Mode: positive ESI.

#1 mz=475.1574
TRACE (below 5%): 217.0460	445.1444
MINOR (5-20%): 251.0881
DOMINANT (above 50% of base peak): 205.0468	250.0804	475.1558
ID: Likely formula C22H28O10 ([M+Na]+, ion C22H28NaO10+). Eluted at 4.5 min.

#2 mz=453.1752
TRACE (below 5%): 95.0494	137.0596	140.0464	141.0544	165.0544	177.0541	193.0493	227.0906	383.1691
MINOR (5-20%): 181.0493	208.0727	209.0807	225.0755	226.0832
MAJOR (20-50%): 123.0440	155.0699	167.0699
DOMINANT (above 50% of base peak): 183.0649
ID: Ion formula C22H29O10+; adduct and structure open. Eluted at 4.6 min.
Possible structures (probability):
- 4-(1,3-dioxolan-2-yl)-2,6-dimethoxyphenol, COc1cc(C2OCCO2)cc(OC)c1O as [2M+H]+ 0.30
- COC1=CC2(C=C(OC)C1=O)C(CO)C(c1cc(OC)c(O)c(OC)c1)OC2C(O)CO as [M+H]+ 0.07
- not listed 0.63

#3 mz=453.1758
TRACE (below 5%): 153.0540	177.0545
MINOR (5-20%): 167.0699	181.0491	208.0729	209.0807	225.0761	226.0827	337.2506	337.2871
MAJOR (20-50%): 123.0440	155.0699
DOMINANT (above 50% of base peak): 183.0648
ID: Ion formula C22H29O10+; adduct and structure open. Eluted at 4.5 min.
Possible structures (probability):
- 4-(1,3-dioxolan-2-yl)-2,6-dimethoxyphenol, COc1cc(C2OCCO2)cc(OC)c1O as [2M+H]+ 0.30
- COC1=CC2(C=C(OC)C1=O)C(CO)C(c1cc(OC)c(O)c(OC)c1)OC2C(O)CO as [M+H]+ 0.07
- not listed 0.63

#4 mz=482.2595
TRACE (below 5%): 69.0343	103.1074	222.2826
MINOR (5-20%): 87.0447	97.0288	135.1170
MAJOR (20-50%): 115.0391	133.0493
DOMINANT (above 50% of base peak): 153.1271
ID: Likely formula C21H36O11 ([M+NH4]+, ion C21H40NO11+). Likely class: Prenol lipids. Eluted at 4.5 min.

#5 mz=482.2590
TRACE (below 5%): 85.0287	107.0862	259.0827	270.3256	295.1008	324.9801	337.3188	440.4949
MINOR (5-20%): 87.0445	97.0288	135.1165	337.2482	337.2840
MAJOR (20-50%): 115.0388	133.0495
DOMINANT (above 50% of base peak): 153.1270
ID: Likely formula C21H36O11 ([M+NH4]+, ion C21H40NO11+). Eluted at 4.6 min.
Possible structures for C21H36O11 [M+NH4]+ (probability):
- C=CC1(C)CCC(C(C)(C)OC2OC(COC3OCC(O)(CO)C3O)C(O)C(O)C2O)O1 0.13
- CC1(C)C2CCC(O)(COC3OC(COC4OCC(O)(CO)C4O)C(O)C(O)C3O)C1C2 0.04
- CC1(C)OC2(C)CCC1CC2OC1OC(COC2OCC(O)(CO)C2O)C(O)C(O)C1O 0.04
- Linalool oxide D 3-[apiosyl-(1->6)-glucoside], C=CC1(C)CCC(OC2OC(COC3OCC(O)(CO)C3O)C(O)C(O)C2O)C(C)(C)O1 0.04
- not listed 0.75

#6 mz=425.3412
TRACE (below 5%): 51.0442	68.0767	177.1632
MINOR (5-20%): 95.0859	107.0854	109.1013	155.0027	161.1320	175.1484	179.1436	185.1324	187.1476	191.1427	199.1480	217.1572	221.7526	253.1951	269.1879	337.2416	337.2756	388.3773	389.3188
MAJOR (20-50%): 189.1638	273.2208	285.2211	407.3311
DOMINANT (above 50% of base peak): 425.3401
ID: Ion formula C29H45O2+; adduct and structure open. Eluted at 4.8 min.

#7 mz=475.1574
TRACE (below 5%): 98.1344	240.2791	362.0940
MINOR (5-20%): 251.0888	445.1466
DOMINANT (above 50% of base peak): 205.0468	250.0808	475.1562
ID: Likely formula C22H28O10 ([M+Na]+, ion C22H28NaO10+). Eluted at 4.5 min.

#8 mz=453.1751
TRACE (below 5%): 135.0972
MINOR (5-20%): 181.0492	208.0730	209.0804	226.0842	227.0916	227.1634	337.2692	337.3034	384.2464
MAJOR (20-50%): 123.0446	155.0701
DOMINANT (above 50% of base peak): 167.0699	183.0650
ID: Ion formula C22H29O10+; adduct and structure open. Eluted at 4.5 min.
Possible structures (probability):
- 4-(1,3-dioxolan-2-yl)-2,6-dimethoxyphenol, COc1cc(C2OCCO2)cc(OC)c1O as [2M+H]+ 0.30
- COC1=CC2(C=C(OC)C1=O)C(CO)C(c1cc(OC)c(O)c(OC)c1)OC2C(O)CO as [M+H]+ 0.07
- not listed 0.63

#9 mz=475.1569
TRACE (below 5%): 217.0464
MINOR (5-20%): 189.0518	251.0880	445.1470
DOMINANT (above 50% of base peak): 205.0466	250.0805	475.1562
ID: Likely formula C22H28O10 ([M+Na]+, ion C22H28NaO10+). Eluted at 4.6 min.

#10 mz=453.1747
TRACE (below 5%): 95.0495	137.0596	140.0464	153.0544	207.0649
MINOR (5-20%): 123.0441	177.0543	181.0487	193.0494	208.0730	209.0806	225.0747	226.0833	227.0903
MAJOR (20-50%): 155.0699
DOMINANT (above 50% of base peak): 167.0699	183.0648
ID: Ion formula C22H29O10+; adduct and structure open. Eluted at 4.6 min.
Possible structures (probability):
- 4-(1,3-dioxolan-2-yl)-2,6-dimethoxyphenol, COc1cc(C2OCCO2)cc(OC)c1O as [2M+H]+ 0.30
- COC1=CC2(C=C(OC)C1=O)C(CO)C(c1cc(OC)c(O)c(OC)c1)OC2C(O)CO as [M+H]+ 0.07
- not listed 0.63

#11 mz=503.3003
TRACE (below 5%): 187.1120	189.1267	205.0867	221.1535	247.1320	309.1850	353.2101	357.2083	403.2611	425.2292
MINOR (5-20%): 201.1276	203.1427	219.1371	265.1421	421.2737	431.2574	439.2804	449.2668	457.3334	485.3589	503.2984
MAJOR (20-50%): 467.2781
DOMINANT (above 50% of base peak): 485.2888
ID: Ion formula C29H43O7+; adduct and structure open. Eluted at 4.8 min.

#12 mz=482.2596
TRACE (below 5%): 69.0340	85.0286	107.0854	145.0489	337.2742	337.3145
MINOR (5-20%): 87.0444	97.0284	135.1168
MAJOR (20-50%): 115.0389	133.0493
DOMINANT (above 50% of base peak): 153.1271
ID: Likely formula C21H36O11 ([M+NH4]+, ion C21H40NO11+). Eluted at 4.5 min.
Possible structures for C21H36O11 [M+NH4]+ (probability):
- C=CC1(C)CCC(C(C)(C)OC2OC(COC3OCC(O)(CO)C3O)C(O)C(O)C2O)O1 0.13
- CC1(C)C2CCC(O)(COC3OC(COC4OCC(O)(CO)C4O)C(O)C(O)C3O)C1C2 0.04
- CC1(C)OC2(C)CCC1CC2OC1OC(COC2OCC(O)(CO)C2O)C(O)C(O)C1O 0.04
- Linalool oxide D 3-[apiosyl-(1->6)-glucoside], C=CC1(C)CCC(OC2OC(COC3OCC(O)(CO)C3O)C(O)C(O)C2O)C(C)(C)O1 0.04
- not listed 0.75

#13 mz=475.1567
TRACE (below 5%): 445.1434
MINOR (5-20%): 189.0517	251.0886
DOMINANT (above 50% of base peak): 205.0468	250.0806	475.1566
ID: Likely formula C22H28O10 ([M+Na]+, ion C22H28NaO10+). Eluted at 4.6 min.

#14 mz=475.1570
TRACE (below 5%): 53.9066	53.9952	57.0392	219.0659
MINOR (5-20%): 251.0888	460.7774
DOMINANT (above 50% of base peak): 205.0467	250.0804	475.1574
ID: Likely formula C22H28O10 ([M+Na]+, ion C22H28NaO10+). Eluted at 4.6 min.

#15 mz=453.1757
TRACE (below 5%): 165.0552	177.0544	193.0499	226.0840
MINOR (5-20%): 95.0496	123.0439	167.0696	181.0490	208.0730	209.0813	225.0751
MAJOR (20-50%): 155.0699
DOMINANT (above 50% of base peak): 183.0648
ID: Ion formula C22H29O10+; adduct and structure open. Eluted at 4.5 min.
Possible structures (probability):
- 4-(1,3-dioxolan-2-yl)-2,6-dimethoxyphenol, COc1cc(C2OCCO2)cc(OC)c1O as [2M+H]+ 0.30
- COC1=CC2(C=C(OC)C1=O)C(CO)C(c1cc(OC)c(O)c(OC)c1)OC2C(O)CO as [M+H]+ 0.07
- not listed 0.63

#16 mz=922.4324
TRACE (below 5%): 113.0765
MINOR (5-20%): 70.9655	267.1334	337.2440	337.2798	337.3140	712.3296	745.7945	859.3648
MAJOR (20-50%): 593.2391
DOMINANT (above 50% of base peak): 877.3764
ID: No confident match or formula. Eluted at 4.6 min.

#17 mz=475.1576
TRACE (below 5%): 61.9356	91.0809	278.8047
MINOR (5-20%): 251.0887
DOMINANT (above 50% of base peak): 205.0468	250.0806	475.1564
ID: Likely formula C22H28O10 ([M+Na]+, ion C22H28NaO10+). Eluted at 4.5 min.

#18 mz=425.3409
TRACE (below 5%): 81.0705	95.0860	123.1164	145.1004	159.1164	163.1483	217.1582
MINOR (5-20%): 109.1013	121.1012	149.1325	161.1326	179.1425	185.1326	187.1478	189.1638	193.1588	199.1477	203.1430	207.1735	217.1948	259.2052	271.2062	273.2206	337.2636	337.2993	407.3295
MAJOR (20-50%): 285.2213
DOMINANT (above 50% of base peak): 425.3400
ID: Ion formula C29H45O2+; adduct and structure open. Eluted at 4.6 min.

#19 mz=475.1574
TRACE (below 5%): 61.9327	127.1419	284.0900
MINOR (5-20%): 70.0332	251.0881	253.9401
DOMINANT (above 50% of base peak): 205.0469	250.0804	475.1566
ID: Likely formula C22H28O10 ([M+Na]+, ion C22H28NaO10+). Eluted at 4.5 min.

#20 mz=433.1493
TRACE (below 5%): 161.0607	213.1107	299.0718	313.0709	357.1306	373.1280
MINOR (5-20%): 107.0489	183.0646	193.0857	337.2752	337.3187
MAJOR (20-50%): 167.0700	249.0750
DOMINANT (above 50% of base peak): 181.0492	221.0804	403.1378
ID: Likely formula C22H24O9 ([M+H]+, ion C22H25O9+). Eluted at 4.4 min.
Possible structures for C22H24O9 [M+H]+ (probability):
- C=C(C(=O)c1cc(OC)c(O)c(OC)c1)C(CO)C(=O)c1cc(OC)c(O)c(OC)c1 0.18
- COc1cc(C2OC(=O)C3C(c4cc(OC)c(O)c(OC)c4)OCC23)cc(OC)c1O (in silico) 0.09
- not listed 0.73

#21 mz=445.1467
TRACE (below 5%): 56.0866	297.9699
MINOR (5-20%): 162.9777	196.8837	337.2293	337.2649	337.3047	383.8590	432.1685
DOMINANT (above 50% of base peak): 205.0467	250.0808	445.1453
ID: No annotation. Eluted at 4.6 min.

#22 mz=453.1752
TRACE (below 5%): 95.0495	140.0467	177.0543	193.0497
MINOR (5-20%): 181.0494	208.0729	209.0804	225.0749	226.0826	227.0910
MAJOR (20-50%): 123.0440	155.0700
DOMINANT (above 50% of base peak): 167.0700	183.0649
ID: Ion formula C22H29O10+; adduct and structure open. Eluted at 4.6 min.
Possible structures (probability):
- 4-(1,3-dioxolan-2-yl)-2,6-dimethoxyphenol, COc1cc(C2OCCO2)cc(OC)c1O as [2M+H]+ 0.30
- COC1=CC2(C=C(OC)C1=O)C(CO)C(c1cc(OC)c(O)c(OC)c1)OC2C(O)CO as [M+H]+ 0.07
- not listed 0.63

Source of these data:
Organism: Camellia japonica
MS platform: Orbitrap Fusion
Setting: botanical garden, adult live plants
Material: stem
Data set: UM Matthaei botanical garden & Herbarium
Keywords: Plant peptides
MassIVE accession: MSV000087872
